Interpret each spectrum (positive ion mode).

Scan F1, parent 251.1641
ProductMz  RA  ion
95.086  352  C7H11+
99.044  647
105.070  405  C8H9+
107.086  382  C8H11+
109.065  486  C7H9O+
119.086  387  C9H11+
123.080  574
133.101  500
141.091  574
145.101  577  C11H13+
147.117  369  C11H15+
159.117  575  C12H15+
173.133  553  C13H17+
175.112  479  C12H15O+
191.143  407  C13H19O+
215.143  441  C15H19O+
233.154  999  C15H21O2+
251.165  845  precursor
Call: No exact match. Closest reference: artemisinin, CC1CCC2C(C)C(=O)OC3OC4(C)CCC1C32OO4 ([M+H-H2O]+ 265.1434), shifted by -13.9793 (+H2 -O). (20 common, 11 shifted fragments) Ion formula C15H23O3+. The scaffold is a hypothesis. Eluted at 7.6 min.

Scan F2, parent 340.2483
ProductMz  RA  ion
95.049  144  C6H7O+
95.086  170  C7H11+
99.044  140  C5H7O2+
107.086  999  C8H11+
109.065  846  C7H9O+
123.080  142
133.101  141
149.096  213
151.112  278  C10H15O+
165.091  222  C10H13O2+
167.107  142  C10H15O2+
169.123  146  C10H17O2+
172.133  219  C9H18NO2+
183.102  144  C10H15O3+
237.149  396  C14H21O3+
287.164  210
305.175  356
323.186  203
Call: Composition C19H34NO4+; not identified further. (p = 0.90). Eluted at 7.6 min.

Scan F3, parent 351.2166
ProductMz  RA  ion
85.065  579  C5H9O+
95.049  444  C6H7O+
97.065  419  C6H9O+
99.044  999  C5H7O2+
107.086  464  C8H11+
109.065  989  C7H9O+
119.086  424  C9H11+
123.080  506
127.075  380  C7H11O2+
135.081  523  C9H11O+
145.101  512  C11H13+
149.096  467
159.117  377  C12H15+
163.112  428  C11H15O+
205.123  842  C13H17O2+
222.962  563
315.196  465  C20H27O3+
333.206  448  C20H29O4+
Call: Composition C20H31O5+; not identified further. (p = 1.00). Eluted at 7.6 min.

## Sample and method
Source given for the study: environmental samples
MS platform: Q Exactive
Study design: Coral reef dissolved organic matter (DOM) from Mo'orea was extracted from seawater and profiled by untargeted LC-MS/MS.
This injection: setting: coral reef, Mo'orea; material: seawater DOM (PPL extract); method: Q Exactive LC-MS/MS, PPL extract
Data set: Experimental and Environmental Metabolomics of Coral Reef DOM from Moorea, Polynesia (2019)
